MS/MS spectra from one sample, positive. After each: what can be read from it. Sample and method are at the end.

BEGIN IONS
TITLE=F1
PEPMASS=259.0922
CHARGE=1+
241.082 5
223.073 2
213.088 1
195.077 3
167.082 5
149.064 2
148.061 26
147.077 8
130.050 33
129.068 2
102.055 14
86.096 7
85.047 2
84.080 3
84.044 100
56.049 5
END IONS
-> The ion is C10H15N2O6+. Likely class: Carboxylic acids and derivatives. Estimated probability 1.00. Retention time: 2.3 min.
Assigned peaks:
m/z 56.049 C3H6N+
m/z 84.044 C4H6NO+
m/z 86.096 C5H12N+
m/z 102.055 C4H8NO2+
m/z 130.050 C5H8NO3+
m/z 147.077 C5H11N2O3+
m/z 148.061 C5H10NO4+
m/z 167.082 C8H11N2O2+ loss of C2H4O4
m/z 241.082 C10H13N2O5+ loss of H2O

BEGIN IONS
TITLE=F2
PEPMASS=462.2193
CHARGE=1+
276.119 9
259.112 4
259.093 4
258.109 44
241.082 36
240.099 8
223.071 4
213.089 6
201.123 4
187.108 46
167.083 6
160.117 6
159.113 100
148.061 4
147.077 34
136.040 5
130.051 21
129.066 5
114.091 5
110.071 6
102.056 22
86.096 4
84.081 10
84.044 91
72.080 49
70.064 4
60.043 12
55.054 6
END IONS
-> Likely formula C18H31N5O9 ([M+H]+, ion C18H32N5O9+). Estimated probability 0.97. Retention time: 2.3 min.
Structure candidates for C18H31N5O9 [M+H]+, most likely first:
0.13 CC(C)C(NC(=O)C(N)CO)C(=O)NC(CCC(=O)O)C(=O)NC(CCC(N)=O)C(=O)O (in silico)
0.87 none of these
Assigned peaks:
m/z 55.054 C4H7+
m/z 72.080 C4H10N+
m/z 84.044 C4H6NO+
m/z 84.081 C5H10N+
m/z 102.056 C4H8NO2+
m/z 110.071 C5H8N3+
m/z 114.091 C6H12NO+
m/z 129.066 C5H9N2O2+
m/z 130.051 C5H8NO3+
m/z 136.040 C7H6NO2+
m/z 147.077 C5H11N2O3+
m/z 159.113 C7H15N2O2+
m/z 187.108 C8H15N2O3+
m/z 223.071 C10H11N2O4+
m/z 241.082 C10H13N2O5+
m/z 258.109 C10H16N3O5+
m/z 259.093 C10H15N2O6+
m/z 276.119 C10H18N3O6+

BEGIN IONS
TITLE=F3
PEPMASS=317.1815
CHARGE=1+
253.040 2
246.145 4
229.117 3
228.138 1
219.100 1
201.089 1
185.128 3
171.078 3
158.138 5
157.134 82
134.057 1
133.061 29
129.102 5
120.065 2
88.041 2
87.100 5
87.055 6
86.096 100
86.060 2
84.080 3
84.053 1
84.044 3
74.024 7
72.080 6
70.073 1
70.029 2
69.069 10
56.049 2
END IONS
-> Likely formula C13H24N4O5 ([M+H]+, ion C13H25N4O5+). Likely class: Polypeptides. Estimated probability 1.00. Retention time: 2.4 min.
Structure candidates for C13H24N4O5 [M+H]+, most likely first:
0.17 Ala-Ile-Asn, CCC(C)C(NC(=O)C(C)N)C(=O)NC(CC(N)=O)C(=O)O
0.83 none of these
Assigned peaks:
m/z 69.069 C5H9+
m/z 72.080 C4H10N+
m/z 74.024 C2H4NO2+
m/z 86.096 C5H12N+
m/z 87.055 C3H7N2O+
m/z 129.102 C6H13N2O+
m/z 133.061 C4H9N2O3+
m/z 157.134 C8H17N2O+

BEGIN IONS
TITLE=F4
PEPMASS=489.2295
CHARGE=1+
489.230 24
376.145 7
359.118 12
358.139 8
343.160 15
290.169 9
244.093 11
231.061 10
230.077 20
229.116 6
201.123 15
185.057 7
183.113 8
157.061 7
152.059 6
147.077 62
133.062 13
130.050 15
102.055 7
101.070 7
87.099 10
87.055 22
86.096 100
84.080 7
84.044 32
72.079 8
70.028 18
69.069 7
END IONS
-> Likely formula C19H32N6O9 ([M+H]+, ion C19H33N6O9+). Likely class: Polypeptides. Estimated probability 0.97. Retention time: 2.4 min.
Structure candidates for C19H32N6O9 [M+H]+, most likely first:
0.16 CCC(C)C(N)C(=O)NC(CC(=O)O)C(=O)NC(CC(N)=O)C(=O)NC(CCC(N)=O)C(=O)O (in silico)
0.84 none of these
Assigned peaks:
m/z 69.069 C5H9+
m/z 70.028 C3H4NO+
m/z 84.044 C4H6NO+
m/z 84.080 C5H10N+
m/z 86.096 C5H12N+
m/z 87.055 C3H7N2O+
m/z 101.070 C4H9N2O+
m/z 102.055 C4H8NO2+
m/z 130.050 C5H8NO3+
m/z 147.077 C5H11N2O3+
m/z 157.061 C6H9N2O3+
m/z 183.113 C9H15N2O2+
m/z 201.123 C9H17N2O3+
m/z 229.116 C5H17N4O6+
m/z 230.077 C8H12N3O5+
m/z 231.061 C8H11N2O6+
m/z 244.093 C9H14N3O5+
m/z 343.160 C14H23N4O6+
m/z 376.145 C13H22N5O8+
m/z 489.230 C19H33N6O9+ (precursor)

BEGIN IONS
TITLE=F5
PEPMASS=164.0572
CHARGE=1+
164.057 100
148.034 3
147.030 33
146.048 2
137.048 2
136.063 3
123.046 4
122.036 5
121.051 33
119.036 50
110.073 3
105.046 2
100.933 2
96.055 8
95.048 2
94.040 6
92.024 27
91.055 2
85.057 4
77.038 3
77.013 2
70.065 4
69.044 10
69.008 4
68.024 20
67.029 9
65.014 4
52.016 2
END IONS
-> Tentative: Pterin (C6H5N5O, [M+H]+), Nc1nc2nccnc2c(=O)[nH]1, or a close isomer. Compound class: Pteridines and derivatives. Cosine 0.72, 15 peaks. Retention time: 2.4 min.
Assigned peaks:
m/z 65.014 C3HN2+ loss of C3H5N3O
m/z 67.029 C3H3N2+ loss of C3H3N3O
m/z 69.044 C3H5N2+ loss of C3HN3O
m/z 92.024 C4H2N3+ loss of C2H4N2O
m/z 94.040 C4H4N3+ loss of C2H2N2O
m/z 96.055 C4H6N3+ loss of C2N2O
m/z 119.036 C5H3N4+ loss of CH3NO
m/z 121.051 C5H5N4+ loss of HNCO
m/z 122.036 C5H4N3O+ loss of CH2N2
m/z 164.057 C6H6N5O+ (precursor)

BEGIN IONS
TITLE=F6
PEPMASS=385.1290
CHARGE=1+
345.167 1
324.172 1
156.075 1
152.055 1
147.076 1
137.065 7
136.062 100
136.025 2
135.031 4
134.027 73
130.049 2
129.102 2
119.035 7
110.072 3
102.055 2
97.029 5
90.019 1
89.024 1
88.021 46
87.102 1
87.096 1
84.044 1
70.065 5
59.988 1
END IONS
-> [M+H]+, C14H20N6O5S, Nc1ncnc2c1ncn2C1OC(CSCCC(N)C(=O)O)C(O)C1O, S-adenosylhomocysteine [level 2]. Belongs to Nucleosides, nucleotides, and analogues > 5-deoxyribonucleosides. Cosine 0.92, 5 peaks. Retention time: 2.5 min.
Assigned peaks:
m/z 88.021 C3H6NS+
m/z 97.029 C5H5O2+
m/z 119.035 C5H3N4+
m/z 134.027 C4H8NO2S+ (piece *SCCC(N)C(=O)O)
m/z 136.062 C5H6N5+ protonated adenine

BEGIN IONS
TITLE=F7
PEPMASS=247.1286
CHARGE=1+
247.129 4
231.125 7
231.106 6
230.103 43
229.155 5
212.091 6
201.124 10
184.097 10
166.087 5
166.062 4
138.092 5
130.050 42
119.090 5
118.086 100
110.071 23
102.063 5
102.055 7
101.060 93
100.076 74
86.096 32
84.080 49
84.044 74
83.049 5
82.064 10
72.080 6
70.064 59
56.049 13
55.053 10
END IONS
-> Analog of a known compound (NC(CCCCNC(=O)CCC(N)C(=O)O)C(=O)O); mass difference -29.0265, -CH3N. Formula C10H18N2O5, [M+H]+. The link is tentative. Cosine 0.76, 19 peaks. Retention time: 2.5 min.
Assigned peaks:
m/z 55.053 C4H7+
m/z 56.049 C3H6N+
m/z 70.064 C4H8N+
m/z 72.080 C4H10N+
m/z 82.064 C5H8N+
m/z 84.044 C4H6NO+
m/z 84.080 C5H10N+
m/z 100.076 C5H10NO+
m/z 101.060 C5H9O2+
m/z 102.055 C4H8NO2+
m/z 118.086 C5H12NO2+
m/z 130.050 C5H8NO3+
m/z 138.092 C8H12NO+
m/z 166.087 C9H12NO2+ loss of CH7NO3
m/z 184.097 C9H14NO3+ loss of CH5NO2
m/z 230.103 C10H16NO5+ loss of NH3
m/z 247.129 C10H19N2O5+ (precursor)

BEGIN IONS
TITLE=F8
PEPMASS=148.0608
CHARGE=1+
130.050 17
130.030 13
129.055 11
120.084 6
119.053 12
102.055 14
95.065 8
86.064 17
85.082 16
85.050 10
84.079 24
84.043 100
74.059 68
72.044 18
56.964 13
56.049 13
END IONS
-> Likely formula C5H9NO4 ([M+H]+, ion C5H10NO4+). Estimated probability 0.90. Retention time: 2.5 min.
Structure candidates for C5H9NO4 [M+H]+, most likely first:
0.22 glutamic acid, NC(CCC(=O)O)C(=O)O
0.04 4-Hydroxyglutamate semialdehyde, NC(CC(O)C=O)C(=O)O
0.04 formyl (2S,3R)-2-amino-3-hydroxybutanoate, CC(O)C(N)C(=O)OC=O
0.70 none of these
Assigned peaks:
m/z 56.049 C3H6N+ loss of C2H4O4
m/z 72.044 C3H6NO+ loss of C2H4O3
m/z 74.059 C3H8NO+ loss of C2H2O3
m/z 84.043 C4H6NO+ loss of CH2O2 + H2O
m/z 102.055 C4H8NO2+ loss of CH2O2
m/z 130.050 C5H8NO3+ loss of H2O

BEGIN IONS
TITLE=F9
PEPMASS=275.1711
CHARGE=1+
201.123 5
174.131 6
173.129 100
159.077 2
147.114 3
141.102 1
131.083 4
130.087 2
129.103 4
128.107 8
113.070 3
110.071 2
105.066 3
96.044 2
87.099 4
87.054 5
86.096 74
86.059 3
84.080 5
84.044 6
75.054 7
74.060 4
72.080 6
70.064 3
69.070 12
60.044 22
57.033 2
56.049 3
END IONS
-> Likely formula C11H22N4O4 ([M+H]+, ion C11H23N4O4+). Likely class: Carboxylic acids and derivatives. Estimated probability 1.00. Retention time: 2.6 min.
Structure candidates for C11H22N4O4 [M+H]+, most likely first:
0.16 CCC(C)C(NC(=O)C(N)CO)C(=O)NCC(N)=O (in silico)
0.10 CC(C)CC(NC(=O)C(N)CO)C(=O)NCC(N)=O
0.74 none of these
Assigned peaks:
m/z 60.044 C2H6NO+
m/z 69.070 C5H9+
m/z 72.080 C4H10N+
m/z 74.060 C3H8NO+
m/z 84.044 C4H6NO+
m/z 84.080 C5H10N+
m/z 86.096 C5H12N+
m/z 128.107 C7H14NO+
m/z 129.103 C6H13N2O+
m/z 173.129 C8H17N2O2+
m/z 201.123 C9H17N2O3+ loss of C2H6N2O

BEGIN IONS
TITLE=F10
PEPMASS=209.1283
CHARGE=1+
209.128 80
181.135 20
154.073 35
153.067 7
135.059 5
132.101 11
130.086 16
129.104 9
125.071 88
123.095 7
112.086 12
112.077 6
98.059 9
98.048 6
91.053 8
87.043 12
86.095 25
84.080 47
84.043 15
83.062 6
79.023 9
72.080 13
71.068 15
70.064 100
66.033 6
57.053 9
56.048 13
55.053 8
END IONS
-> The ion is C11H17N2O2+. Likely class: Carboxylic acids and derivatives. Estimated probability 0.99. Retention time: 2.7 min.
Assigned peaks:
m/z 70.064 C4H8N+
m/z 72.080 C4H10N+
m/z 84.080 C5H10N+
m/z 91.053 C7H7+
m/z 98.059 C5H8NO+
m/z 125.071 C6H9N2O+ loss of C5H8O
m/z 130.086 C6H12NO2+ loss of C5H5N
m/z 132.101 C6H14NO2+ loss of C5H3N
m/z 153.067 C7H9N2O2+ loss of C4H8
m/z 154.073 C7H10N2O2+•
m/z 209.128 C11H17N2O2+ (precursor)

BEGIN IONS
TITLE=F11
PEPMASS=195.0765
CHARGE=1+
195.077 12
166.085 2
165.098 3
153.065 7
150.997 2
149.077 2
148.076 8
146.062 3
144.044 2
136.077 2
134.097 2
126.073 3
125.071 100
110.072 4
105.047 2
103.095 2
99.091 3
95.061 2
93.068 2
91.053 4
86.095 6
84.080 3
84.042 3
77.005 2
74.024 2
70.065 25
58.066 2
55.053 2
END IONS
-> The ion is C9H11N2O3+. Estimated probability 0.99. Retention time: 2.7 min.
Assigned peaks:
m/z 70.065 C4H8N+
m/z 125.071 C6H9N2O+ loss of C3H2O2
m/z 153.065 C7H9N2O2+ loss of C2H2O
m/z 195.077 C9H11N2O3+ (precursor)

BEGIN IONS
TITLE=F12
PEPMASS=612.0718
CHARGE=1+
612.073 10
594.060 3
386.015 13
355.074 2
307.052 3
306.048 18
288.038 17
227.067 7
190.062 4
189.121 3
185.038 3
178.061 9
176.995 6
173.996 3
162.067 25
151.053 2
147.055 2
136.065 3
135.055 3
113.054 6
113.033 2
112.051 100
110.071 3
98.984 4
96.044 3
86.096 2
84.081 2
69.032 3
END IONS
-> Likely formula C18H23N5O15P2 ([M+H]+, ion C18H24N5O15P2+). Likely class: Pyrimidine nucleotides. Estimated probability 0.93. Retention time: 2.7 min.
Structure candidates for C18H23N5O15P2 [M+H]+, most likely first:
0.11 Nc1ccn(C2OC3COP(=O)(O)OC4C(COP(=O)(O)OC3C2O)OC(n2ccc(=O)[nH]c2=O)C4O)c(=O)n1
0.06 Nc1ccn(C2OC(COP(=O)(O)OC3C(CO)OC(n4ccc(=O)[nH]c4=O)C3O)C3OP(=O)(O)OC32)c(=O)n1 (in silico)
0.83 none of these
Assigned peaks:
m/z 112.051 C4H6N3O+
m/z 162.067 C8H8N3O+
m/z 176.995 C5H6O5P+
m/z 178.061 C8H8N3O2+
m/z 612.073 C18H24N5O15P2+ (precursor)

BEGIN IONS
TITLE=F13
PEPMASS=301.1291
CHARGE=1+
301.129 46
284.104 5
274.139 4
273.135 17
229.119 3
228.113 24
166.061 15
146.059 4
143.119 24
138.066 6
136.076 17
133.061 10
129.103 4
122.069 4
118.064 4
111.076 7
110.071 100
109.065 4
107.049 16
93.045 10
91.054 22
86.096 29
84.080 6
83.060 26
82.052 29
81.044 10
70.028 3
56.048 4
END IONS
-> Likely formula C15H16N4O3 ([M+H]+, ion C15H17N4O3+). Likely class: Carboxylic acids and derivatives. Estimated probability 0.89. Retention time: 2.8 min.
Structure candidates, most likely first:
0.19 O=C1NC(Cc2cnc[nH]2)C(=O)NC1Cc1ccc(O)cc1 as [M+H]+ (in silico)
0.05 YH dipeptide, NC(Cc1ccc(O)cc1)C(=O)NC(Cc1cnc[nH]1)C(=O)O as [M+H-H2O]+
0.76 none of these
Assigned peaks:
m/z 81.044 C4H5N2+
m/z 83.060 C4H7N2+
m/z 86.096 C5H12N+
m/z 91.054 C7H7+
m/z 93.045 C5H5N2+
m/z 107.049 C7H7O+
m/z 110.071 C5H8N3+
m/z 133.061 C4H9N2O3+
m/z 136.076 C8H10NO+
m/z 138.066 C6H8N3O+
m/z 166.061 C7H8N3O2+
m/z 228.113 C13H14N3O+ loss of C2H3NO2
m/z 273.135 C14H17N4O2+ loss of CO
m/z 284.104 C15H14N3O3+ loss of NH3
m/z 301.129 C15H17N4O3+ (precursor)

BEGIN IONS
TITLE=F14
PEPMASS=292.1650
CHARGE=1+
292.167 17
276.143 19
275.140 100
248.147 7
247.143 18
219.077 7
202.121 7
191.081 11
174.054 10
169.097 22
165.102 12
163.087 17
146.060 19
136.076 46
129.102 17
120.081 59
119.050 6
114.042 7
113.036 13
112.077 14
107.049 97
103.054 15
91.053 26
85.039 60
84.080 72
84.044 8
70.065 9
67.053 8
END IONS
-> The ion is C15H22N3O3+. Likely class: Carboxylic acids and derivatives. Estimated probability 0.99. Retention time: 2.8 min.
Assigned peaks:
m/z 70.065 C4H8N+
m/z 84.044 C4H6NO+
m/z 84.080 C5H10N+
m/z 85.039 C3H5N2O+
m/z 91.053 C7H7+
m/z 103.054 C8H7+
m/z 107.049 C7H7O+
m/z 112.077 C6H10NO+
m/z 119.050 C8H7O+
m/z 120.081 C8H10N+
m/z 129.102 C6H13N2O+
m/z 136.076 C8H10NO+
m/z 146.060 C9H8NO+
m/z 163.087 C9H11N2O+
m/z 165.102 C9H13N2O+
m/z 169.097 C8H13N2O2+
m/z 174.054 C10H8NO2+
m/z 191.081 C10H11N2O2+
m/z 219.077 C11H11N2O3+ loss of C4H11N
m/z 247.143 C14H19N2O2+ loss of CH3NO
m/z 275.140 C15H19N2O3+ loss of NH3
m/z 292.167 C15H22N3O3+ (precursor)

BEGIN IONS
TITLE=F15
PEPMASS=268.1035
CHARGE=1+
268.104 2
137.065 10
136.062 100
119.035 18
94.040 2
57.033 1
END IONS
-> Level 2: Adenosine | C10H13N5O4 | [M+H]+ | Nc1ncnc2c1ncn2C1OC(CO)C(O)C1O. Belongs to Nucleosides, nucleotides, and analogues / Purine nucleosides. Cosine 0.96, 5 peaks. Retention time: 2.8 min.
Assigned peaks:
m/z 57.033 C3H5O+
m/z 94.040 C4H4N3+
m/z 119.035 C5H3N4+
m/z 136.062 C5H6N5+ protonated adenine
m/z 268.104 C10H14N5O4+ (precursor)

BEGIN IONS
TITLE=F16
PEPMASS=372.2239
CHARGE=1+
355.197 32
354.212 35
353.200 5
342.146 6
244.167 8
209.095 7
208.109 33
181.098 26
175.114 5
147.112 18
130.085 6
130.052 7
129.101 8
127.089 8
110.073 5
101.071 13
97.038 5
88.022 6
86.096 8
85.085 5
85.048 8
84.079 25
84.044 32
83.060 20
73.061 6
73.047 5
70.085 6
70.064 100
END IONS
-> Likely formula C16H29N5O5 ([M+H]+, ion C16H30N5O5+). Estimated probability 0.96. Retention time: 2.8 min.
Structure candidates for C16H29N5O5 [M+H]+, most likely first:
0.34 Gln-Pro-Lys, NCCCCC(NC(=O)C1CCCN1C(=O)C(N)CCC(N)=O)C(=O)O
0.66 none of these
Assigned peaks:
m/z 70.064 C4H8N+
m/z 83.060 C4H7N2+
m/z 84.044 C4H6NO+
m/z 86.096 C5H12N+
m/z 101.071 C4H9N2O+
m/z 129.101 C6H13N2O+
m/z 130.085 C6H12NO2+
m/z 181.098 C9H13N2O2+
m/z 208.109 C10H14N3O2+
m/z 355.197 C16H27N4O5+ loss of NH3

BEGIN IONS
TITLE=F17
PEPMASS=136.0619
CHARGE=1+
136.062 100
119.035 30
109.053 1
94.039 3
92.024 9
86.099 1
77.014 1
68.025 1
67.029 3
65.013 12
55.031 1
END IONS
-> C5H5N5, seen as [M+H]+. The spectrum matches Adenine, Nc1ncnc2[nH]cnc12 (MSI level 2). Class: Organoheterocyclic compounds / Imidazopyrimidines. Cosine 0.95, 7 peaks. Co-elutes with F15, which gives this ion as a fragment: possibly formed in the source. Retention time: 2.8 min.
Assigned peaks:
m/z 65.013 C3HN2+ loss of C2H5N3
m/z 67.029 C3H3N2+ loss of C2H3N3
m/z 92.024 C4H2N3+ loss of CH4N2
m/z 94.039 C4H4N3+ loss of CH2N2
m/z 119.035 C5H3N4+ loss of NH3
m/z 136.062 C5H6N5+ (precursor)

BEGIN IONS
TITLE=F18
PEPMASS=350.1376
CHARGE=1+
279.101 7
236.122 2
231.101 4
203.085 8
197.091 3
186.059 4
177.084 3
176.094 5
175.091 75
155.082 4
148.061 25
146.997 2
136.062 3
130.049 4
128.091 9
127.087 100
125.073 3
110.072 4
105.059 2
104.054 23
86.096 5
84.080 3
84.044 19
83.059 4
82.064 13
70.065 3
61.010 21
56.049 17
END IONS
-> Likely formula C13H23N3O6S ([M+H]+, ion C13H24N3O6S+). Likely class: Polypeptides. Estimated probability 0.99. Retention time: 2.9 min.
Structure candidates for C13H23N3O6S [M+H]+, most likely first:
0.44 Ala-Met-Glu, CSCCC(NC(=O)C(C)N)C(=O)NC(CCC(=O)O)C(=O)O
0.56 none of these
Assigned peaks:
m/z 56.049 C3H6N+
m/z 61.010 C2H5S+
m/z 82.064 C5H8N+
m/z 84.044 C4H6NO+
m/z 86.096 C5H12N+
m/z 104.054 C4H10NS+
m/z 127.087 C6H11N2O+
m/z 148.061 C5H10NO4+
m/z 175.091 C7H15N2OS+
m/z 203.085 C8H15N2O2S+
m/z 279.101 C10H19N2O5S+ loss of C3H5NO

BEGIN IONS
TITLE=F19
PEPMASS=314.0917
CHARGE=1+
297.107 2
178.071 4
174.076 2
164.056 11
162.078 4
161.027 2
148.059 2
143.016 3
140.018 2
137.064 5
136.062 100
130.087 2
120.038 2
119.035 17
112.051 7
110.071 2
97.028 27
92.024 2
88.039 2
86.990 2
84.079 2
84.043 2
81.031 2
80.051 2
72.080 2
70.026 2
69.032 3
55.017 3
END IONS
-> Tentative: 5'-Deoxy-5'-(methylsulfinyl)adenosine (C11H15N5O4S, [M+H]+), c1nc2c(N)ncnc2n1C1OC(CS(C)=O)C(O)C1O, or a close isomer. (Nucleosides, nucleotides, and analogues / 5'-deoxyribonucleosides). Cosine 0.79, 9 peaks. Retention time: 3.0 min.
Assigned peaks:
m/z 97.028 C5H5O2+
m/z 119.035 C5H3N4+
m/z 136.062 C5H6N5+
m/z 143.016 C6H7O2S+
m/z 162.078 C7H8N5+
m/z 164.056 C6H6N5O+

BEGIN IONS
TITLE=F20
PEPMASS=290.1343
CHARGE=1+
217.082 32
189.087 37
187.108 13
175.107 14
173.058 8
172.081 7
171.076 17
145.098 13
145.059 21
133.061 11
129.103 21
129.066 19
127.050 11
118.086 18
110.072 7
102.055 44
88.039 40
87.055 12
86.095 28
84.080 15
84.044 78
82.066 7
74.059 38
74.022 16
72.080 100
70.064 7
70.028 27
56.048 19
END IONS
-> Likely formula C11H19N3O6 ([M+H]+, ion C11H20N3O6+). Estimated probability 0.98. Retention time: 3.0 min.
Assigned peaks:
m/z 70.028 C3H4NO+
m/z 70.064 C4H8N+
m/z 72.080 C4H10N+
m/z 82.066 C5H8N+
m/z 84.044 C4H6NO+
m/z 87.055 C3H7N2O+
m/z 88.039 C3H6NO2+
m/z 102.055 C4H8NO2+
m/z 110.072 C5H8N3+
m/z 118.086 C5H12NO2+
m/z 127.050 C5H7N2O2+
m/z 129.066 C5H9N2O2+
m/z 129.103 C6H13N2O+
m/z 133.061 C4H9N2O3+
m/z 145.098 C6H13N2O2+
m/z 171.076 C7H11N2O3+
m/z 175.107 C7H15N2O3+
m/z 187.108 C8H15N2O3+
m/z 189.087 C7H13N2O4+
m/z 217.082 C8H13N2O5+ loss of C3H7NO

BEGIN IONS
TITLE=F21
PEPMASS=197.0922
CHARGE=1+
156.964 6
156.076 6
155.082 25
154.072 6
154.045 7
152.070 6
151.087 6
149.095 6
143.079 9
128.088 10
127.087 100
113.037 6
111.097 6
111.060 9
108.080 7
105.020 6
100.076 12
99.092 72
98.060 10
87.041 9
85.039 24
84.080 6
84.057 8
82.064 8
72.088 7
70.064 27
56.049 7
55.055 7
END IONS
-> The ion is C9H13N2O3+. Likely class: Carboxylic acids and derivatives. Estimated probability 1.00. Retention time: 3.1 min.
Assigned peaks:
m/z 55.055 C4H7+
m/z 56.049 C3H6N+
m/z 70.064 C4H8N+
m/z 85.039 C3H5N2O+
m/z 98.060 C5H8NO+ loss of C4H5NO2
m/z 99.092 C5H11N2+ loss of C4H2O3
m/z 100.076 C5H10NO+ loss of C4H3NO2
m/z 108.080 C7H10N+ loss of C2H3NO3
m/z 127.087 C6H11N2O+ loss of C3H2O2
m/z 151.087 C8H11N2O+ loss of CH2O2
m/z 155.082 C7H11N2O2+ loss of C2H2O

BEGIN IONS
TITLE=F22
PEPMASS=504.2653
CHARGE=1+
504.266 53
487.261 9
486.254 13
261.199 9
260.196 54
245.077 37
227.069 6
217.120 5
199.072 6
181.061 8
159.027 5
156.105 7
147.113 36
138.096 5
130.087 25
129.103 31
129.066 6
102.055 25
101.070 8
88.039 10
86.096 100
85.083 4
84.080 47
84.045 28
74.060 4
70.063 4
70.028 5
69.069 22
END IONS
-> Likely formula C21H37N5O9 ([M+H]+, ion C21H38N5O9+). Likely class: Polypeptides. Estimated probability 0.98. Retention time: 3.1 min.
Structure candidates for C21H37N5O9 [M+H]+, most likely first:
0.15 CCC(C)C(NC(=O)C(CC(=O)O)NC(=O)C(N)CCC(=O)O)C(=O)NC(CCCCN)C(=O)O (in silico)
0.85 none of these
Assigned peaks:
m/z 69.069 C5H9+
m/z 70.028 C3H4NO+
m/z 74.060 C3H8NO+
m/z 84.045 C4H6NO+
m/z 84.080 C5H10N+
m/z 86.096 C5H12N+
m/z 88.039 C3H6NO2+
m/z 102.055 C4H8NO2+
m/z 129.066 C5H9N2O2+
m/z 129.103 C6H13N2O+
m/z 130.087 C6H12NO2+
m/z 147.113 C6H15N2O2+
m/z 181.061 C8H9N2O3+
m/z 199.072 C8H11N2O4+
m/z 245.077 C9H13N2O6+
m/z 260.196 C12H26N3O3+
m/z 486.254 C21H36N5O8+ loss of H2O
m/z 504.266 C21H38N5O9+ (precursor)

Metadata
Source: Pseudomonas aeruginosa
Mass spectrometer: timsTOF Pro
Run details: method: reversed-phase C18 LC-MS, ESI positive, timsTOF Pro; time: grown to OD600 about 2; strain: isolate MHH17767; extract: methanol; medium: LB medium; material: bacterial cell pellet
Project: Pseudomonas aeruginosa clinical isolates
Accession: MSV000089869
